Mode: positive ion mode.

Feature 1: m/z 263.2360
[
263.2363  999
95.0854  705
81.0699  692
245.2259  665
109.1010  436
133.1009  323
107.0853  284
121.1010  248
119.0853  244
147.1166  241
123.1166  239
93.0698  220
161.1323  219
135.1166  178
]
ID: Ion formula C18H31O+; adduct and structure open. Likely class: Fatty Acyls. Eluted at 5.8 min.
Annotated peaks: 263.2363: precursor | 245.2259: C18H29+ loss of H2O | 161.1323: C12H17+ | 147.1166: C11H15+ | 135.1166: C10H15+ | 133.1009: C10H13+ | 123.1166: C9H15+ | 121.1010: C9H13+ | 119.0853: C9H11+ | 109.1010: C8H13+ | 107.0853: C8H11+ | 95.0854: C7H11+ | 93.0698: C7H9+ | 81.0699: C6H9+

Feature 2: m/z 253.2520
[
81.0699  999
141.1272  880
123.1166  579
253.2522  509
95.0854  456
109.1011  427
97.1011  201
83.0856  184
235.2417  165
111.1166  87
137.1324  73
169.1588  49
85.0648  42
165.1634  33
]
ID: Ion formula C17H33O+; adduct and structure open. Eluted at 5.8 min.
Annotated peaks: 253.2522: precursor | 235.2417: C17H31+ loss of H2O | 169.1588: C11H21O+ loss of C6H12 | 141.1272: C9H17O+ | 137.1324: C10H17+ | 123.1166: C9H15+ | 111.1166: C8H15+ | 109.1011: C8H13+ | 97.1011: C7H13+ | 95.0854: C7H11+ | 85.0648: C5H9O+ | 83.0856: C6H11+ | 81.0699: C6H9+

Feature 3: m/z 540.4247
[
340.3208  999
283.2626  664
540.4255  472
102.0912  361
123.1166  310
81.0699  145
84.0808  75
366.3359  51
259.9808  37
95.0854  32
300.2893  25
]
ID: Ion formula C31H58NO6+; adduct and structure open. Likely class: Fatty Acyls. Eluted at 5.8 min.
Annotated peaks: 540.4255: precursor | 366.3359: C23H44NO2+ | 340.3208: C21H42NO2+ | 283.2626: C18H35O2+ | 123.1166: C9H15+ | 102.0912: C5H12NO+ | 84.0808: C5H10N+ | 81.0699: C6H9+

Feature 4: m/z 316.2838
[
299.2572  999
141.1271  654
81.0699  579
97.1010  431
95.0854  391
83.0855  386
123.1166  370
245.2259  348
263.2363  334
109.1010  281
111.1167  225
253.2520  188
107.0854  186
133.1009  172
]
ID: Ion formula C18H38NO3+; adduct and structure open. Likely class: Fatty Acyls. Eluted at 5.8 min.
Annotated peaks: 299.2572: C18H35O3+ loss of NH3 | 263.2363: C18H31O+ loss of 2 H2O + NH3 | 253.2520: C17H33O+ loss of CH5NO2 | 245.2259: C18H29+ loss of H9NO3 | 141.1271: C9H17O+ | 133.1009: C10H13+ | 123.1166: C9H15+ | 111.1167: C8H15+ | 109.1010: C8H13+ | 107.0854: C8H11+ | 97.1010: C7H13+ | 95.0854: C7H11+ | 83.0855: C6H11+ | 81.0699: C6H9+

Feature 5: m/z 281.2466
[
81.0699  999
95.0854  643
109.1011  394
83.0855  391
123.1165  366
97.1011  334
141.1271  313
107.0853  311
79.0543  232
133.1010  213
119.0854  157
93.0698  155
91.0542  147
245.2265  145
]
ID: Ion formula C18H33O2+; adduct and structure open. Likely class: Fatty Acyls. Eluted at 5.9 min.
Annotated peaks: 245.2265: C18H29+ loss of 2 H2O | 141.1271: C9H17O+ | 133.1010: C10H13+ | 123.1165: C9H15+ | 119.0854: C9H11+ | 109.1011: C8H13+ | 107.0853: C8H11+ | 97.1011: C7H13+ | 95.0854: C7H11+ | 93.0698: C7H9+ | 91.0542: C7H7+ | 83.0855: C6H11+ | 81.0699: C6H9+ | 79.0543: C6H7+

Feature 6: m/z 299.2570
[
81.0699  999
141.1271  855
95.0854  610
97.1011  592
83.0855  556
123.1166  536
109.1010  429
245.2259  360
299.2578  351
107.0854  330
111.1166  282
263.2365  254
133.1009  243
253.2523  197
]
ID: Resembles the [M+H]+ spectrum of FA 18:2 (m/z 281.2475); the precursor differs by +H2O. Ion formula C18H35O3+. Most simply water added: a hydrated form, or a less dehydrated ion of the same compound, position undetermined. The link is tentative. Eluted at 5.9 min.
Annotated peaks: 299.2578: precursor | 263.2365: C18H31O+ loss of 2 H2O | 245.2259: C18H29+ loss of 3 H2O | 141.1271: C9H17O+ | 133.1009: C10H13+ | 123.1166: C9H15+ | 111.1166: C8H15+ | 109.1010: C8H13+ | 107.0854: C8H11+ | 97.1011: C7H13+ | 95.0854: C7H11+ | 83.0855: C6H11+ | 81.0699: C6H9+

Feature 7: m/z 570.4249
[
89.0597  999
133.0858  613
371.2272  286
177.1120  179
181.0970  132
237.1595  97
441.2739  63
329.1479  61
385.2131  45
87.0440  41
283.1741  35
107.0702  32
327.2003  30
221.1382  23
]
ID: C34H52N2O4, seen as [M+NH4]+; assigned to Antioxidant 1024, CC(C)(C)c1cc(CCC(=O)NNC(=O)CCc2cc(C(C)(C)C)c(O)c(C(C)(C)C)c2)cc(C(C)(C)C)c1O. Eluted at 6.0 min.
Annotated peaks: 441.2739: C26H37N2O4+ | 385.2131: C22H29N2O4+ | 329.1479: C18H21N2O4+ | 237.1595: C13H21N2O2+ | 181.0970: C9H13N2O2+ | 87.0440: C4H7O2+
Structure candidates for C34H52N2O4 [M+NH4]+, most likely first: Antioxidant 1024, CC(C)(C)c1cc(CCC(=O)NNC(=O)CCc2cc(C(C)(C)C)c(O)c(C(C)(C)C)c2)cc(C(C)(C)C)c1O 91% | not listed 9%

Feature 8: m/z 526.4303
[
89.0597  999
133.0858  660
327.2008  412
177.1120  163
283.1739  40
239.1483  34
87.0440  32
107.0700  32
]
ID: Likely formula C27H56O8 ([M+NH4]+, ion C27H60NO8+). Likely class: Organooxygen compounds. Eluted at 6.0 min.
Annotated peaks: 327.2008: C14H31O8+ | 283.1739: C12H27O7+
Structure candidates for C27H56O8 [M+NH4]+, most likely first: CCCCCCCCCCCCCOCCOCCOCCOCCOCCOCCOCCO 19% | CCCCCCCCCCCC(C)OCCOCCOCCOCCOCCOCCOCCO (in silico) 10% | not listed 71%

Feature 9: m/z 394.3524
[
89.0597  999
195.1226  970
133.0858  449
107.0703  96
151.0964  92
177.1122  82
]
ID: Likely formula C21H44O5 ([M+NH4]+, ion C21H48NO5+). Likely class: Organooxygen compounds. Eluted at 6.1 min.
Annotated peaks: 195.1226: C8H19O5+ | 151.0964: C6H15O4+ | 107.0703: C4H11O3+
Structure candidates for C21H44O5 [M+NH4]+, most likely first: 2-[2-[2-(2-tridecoxyethoxy)ethoxy]ethoxy]ethanol, CCCCCCCCCCCCCOCCOCCOCCOCCO 13% | 2-[2-[2-(2-tridecan-7-yloxyethoxy)ethoxy]ethoxy]ethanol, CCCCCCC(CCCCCC)OCCOCCOCCOCCO 6% | CCCCCCCCCCCC(C)OCCOCCOCCOCCO (in silico) 4% | not listed 77%

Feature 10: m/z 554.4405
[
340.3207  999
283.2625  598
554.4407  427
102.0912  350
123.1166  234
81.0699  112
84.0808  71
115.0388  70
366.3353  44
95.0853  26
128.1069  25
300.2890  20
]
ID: Ion formula C32H60NO6+; adduct and structure open. Likely class: Fatty Acyls. Eluted at 6.2 min.
Annotated peaks: 554.4407: precursor | 366.3353: C23H44NO2+ | 340.3207: C21H42NO2+ | 283.2625: C18H35O2+ | 123.1166: C9H15+ | 115.0388: C5H7O3+ | 102.0912: C5H12NO+ | 84.0808: C5H10N+ | 81.0699: C6H9+

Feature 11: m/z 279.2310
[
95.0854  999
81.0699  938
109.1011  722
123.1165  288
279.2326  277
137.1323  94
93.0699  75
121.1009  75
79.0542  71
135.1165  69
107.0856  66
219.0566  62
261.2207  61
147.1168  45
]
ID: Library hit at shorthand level: FA 18:3 | C18H30O2 | [M+H]+. Class: fatty acid. Eluted at 6.3 min.
Annotated peaks: 279.2326: precursor | 261.2207: C18H29O+ loss of H2O | 147.1168: C11H15+ | 137.1323: C10H17+ | 135.1165: C10H15+ | 123.1165: C9H15+ | 121.1009: C9H13+ | 109.1011: C8H13+ | 107.0856: C8H11+ | 95.0854: C7H11+ | 93.0699: C7H9+ | 81.0699: C6H9+ | 79.0542: C6H7+

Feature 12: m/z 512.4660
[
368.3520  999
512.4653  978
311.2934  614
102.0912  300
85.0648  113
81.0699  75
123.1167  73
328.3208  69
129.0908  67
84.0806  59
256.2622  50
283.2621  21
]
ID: Ion formula C31H62NO4+; adduct and structure open. Likely class: Fatty Acyls. Eluted at 6.3 min.
Annotated peaks: 512.4653: precursor | 368.3520: C23H46NO2+ | 328.3208: C20H42NO2+ | 311.2934: C20H39O2+ | 256.2622: C16H34NO+ | 129.0908: C7H13O2+ | 123.1167: C9H15+ | 102.0912: C5H12NO+ | 85.0648: C5H9O+ | 84.0806: C5H10N+ | 81.0699: C6H9+

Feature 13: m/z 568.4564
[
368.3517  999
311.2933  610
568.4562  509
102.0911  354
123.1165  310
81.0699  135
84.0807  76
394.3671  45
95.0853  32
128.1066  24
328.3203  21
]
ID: Ion formula C33H62NO6+; adduct and structure open. Likely class: Fatty Acyls. Eluted at 6.4 min.
Annotated peaks: 568.4562: precursor | 394.3671: C25H48NO2+ | 368.3517: C23H46NO2+ | 311.2933: C20H39O2+ | 123.1165: C9H15+ | 102.0911: C5H12NO+ | 84.0807: C5H10N+ | 81.0699: C6H9+

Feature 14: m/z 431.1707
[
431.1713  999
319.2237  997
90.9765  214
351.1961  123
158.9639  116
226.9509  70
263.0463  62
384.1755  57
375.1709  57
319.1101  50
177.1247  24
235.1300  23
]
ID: Unknown. Eluted at 6.4 min.

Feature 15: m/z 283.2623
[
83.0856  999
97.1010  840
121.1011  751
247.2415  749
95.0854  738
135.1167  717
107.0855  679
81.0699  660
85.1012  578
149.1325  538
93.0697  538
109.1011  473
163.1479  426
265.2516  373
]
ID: Ion formula C18H35O2+; adduct and structure open. Eluted at 6.8 min.
Annotated peaks: 265.2516: C18H33O+ loss of H2O | 247.2415: C18H31+ loss of 2 H2O | 149.1325: C11H17+ | 135.1167: C10H15+ | 121.1011: C9H13+ | 109.1011: C8H13+ | 107.0855: C8H11+ | 97.1010: C7H13+ | 95.0854: C7H11+ | 93.0697: C7H9+ | 85.1012: C6H13+ | 83.0856: C6H11+ | 81.0699: C6H9+

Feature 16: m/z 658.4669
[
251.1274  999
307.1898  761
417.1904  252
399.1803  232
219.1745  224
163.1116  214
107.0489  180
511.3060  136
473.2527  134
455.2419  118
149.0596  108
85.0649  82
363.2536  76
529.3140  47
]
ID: Likely formula C39H60O7 ([M+NH4]+, ion C39H64NO7+). Likely class: Benzene and substituted derivatives. Eluted at 6.9 min.
Annotated peaks: 529.3140: C31H45O7+ | 473.2527: C27H37O7+ | 417.1904: C23H29O7+ | 363.2536: C22H35O4+ | 307.1898: C18H27O4+ | 251.1274: C14H19O4+ | 219.1745: C15H23O+ | 163.1116: C11H15O+ | 149.0596: C9H9O2+ | 107.0489: C7H7O+ | 85.0649: C5H9O+
Structure candidates for C39H60O7 [M+NH4]+, most likely first: CC(CO)(COC(=O)CCc1cc(C(C)(C)C)c(O)c(C(C)(C)C)c1)COC(=O)CCc1cc(C(C)(C)C)c(O)c(C(C)(C)C)c1 (in silico) 16% | not listed 84%

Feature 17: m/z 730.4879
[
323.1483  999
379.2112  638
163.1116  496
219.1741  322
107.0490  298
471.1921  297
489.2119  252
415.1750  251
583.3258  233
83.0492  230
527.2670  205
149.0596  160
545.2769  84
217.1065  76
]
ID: Likely formula C42H64O9 ([M+NH4]+, ion C42H68NO9+). Likely class: Benzene and substituted derivatives. Eluted at 6.9 min.
Annotated peaks: 489.2119: C26H33O9+ | 415.1750: C23H27O7+ | 379.2112: C21H31O6+ | 323.1483: C17H23O6+ | 219.1741: C15H23O+ | 217.1065: C10H17O5+ | 163.1116: C11H15O+ | 149.0596: C9H9O2+ | 107.0490: C7H7O+ | 83.0492: C5H7O+
Structure candidates for C42H64O9 [M+NH4]+, most likely first: CCC(=O)OCC(CO)(COC(=O)CCc1cc(C(C)(C)C)c(O)c(C(C)(C)C)c1)COC(=O)CCc1cc(C(C)(C)C)c(O)c(C(C)(C)C)c1 (in silico) 12% | CC(C)(C)c1cc(CCC(=O)OCC(CO)(COCC2CO2)COC(=O)CCc2cc(C(C)(C)C)c(O)c(C(C)(C)C)c2)cc(C(C)(C)C)c1O (in silico) 8% | not listed 80%

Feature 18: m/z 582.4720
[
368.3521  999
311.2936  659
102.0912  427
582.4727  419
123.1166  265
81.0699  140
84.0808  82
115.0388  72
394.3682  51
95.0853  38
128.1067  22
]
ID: Ion formula C34H64NO6+; adduct and structure open. Eluted at 6.9 min.
Annotated peaks: 582.4727: precursor | 394.3682: C25H48NO2+ | 368.3521: C23H46NO2+ | 311.2936: C20H39O2+ | 123.1166: C9H15+ | 115.0388: C5H7O3+ | 102.0912: C5H12NO+ | 84.0808: C5H10N+ | 81.0699: C6H9+

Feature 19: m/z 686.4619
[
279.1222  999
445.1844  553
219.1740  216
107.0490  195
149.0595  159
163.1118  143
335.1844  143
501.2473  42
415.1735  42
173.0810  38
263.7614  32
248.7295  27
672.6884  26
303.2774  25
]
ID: Likely formula C40H60O8 ([M+NH4]+, ion C40H64NO8+). Likely class: Benzene and substituted derivatives. Eluted at 7.0 min.
Annotated peaks: 501.2473: C28H37O8+ | 445.1844: C24H29O8+ | 415.1735: C23H27O7+ | 335.1844: C19H27O5+ | 279.1222: C15H19O5+ | 219.1740: C15H23O+ | 163.1118: C11H15O+ | 149.0595: C9H9O2+ | 107.0490: C7H7O+
Structure candidates for C40H60O8 [M+NH4]+, most likely first: CC(C)(C)c1cc(CCC(=O)OCC2(COC(=O)CCc3cc(C(C)(C)C)c(O)c(C(C)(C)C)c3)COCOC2)cc(C(C)(C)C)c1O (in silico) 19% | CC(COC=O)(COC(=O)CCc1cc(C(C)(C)C)c(O)c(C(C)(C)C)c1)COC(=O)CCc1cc(C(C)(C)C)c(O)c(C(C)(C)C)c1 5% | not listed 76%

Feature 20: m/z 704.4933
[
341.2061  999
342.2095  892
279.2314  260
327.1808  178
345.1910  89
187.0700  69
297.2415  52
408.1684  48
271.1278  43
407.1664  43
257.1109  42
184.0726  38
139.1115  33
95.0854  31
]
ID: No annotation. Eluted at 7.1 min.

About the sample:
Species: Homo sapiens
Mass spectrometer: Q Exactive
Study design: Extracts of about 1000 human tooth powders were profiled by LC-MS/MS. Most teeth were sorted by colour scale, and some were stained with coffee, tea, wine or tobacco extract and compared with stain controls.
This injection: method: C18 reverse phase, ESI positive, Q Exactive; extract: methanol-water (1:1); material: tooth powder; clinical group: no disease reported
Title: phase2 1000 teeth
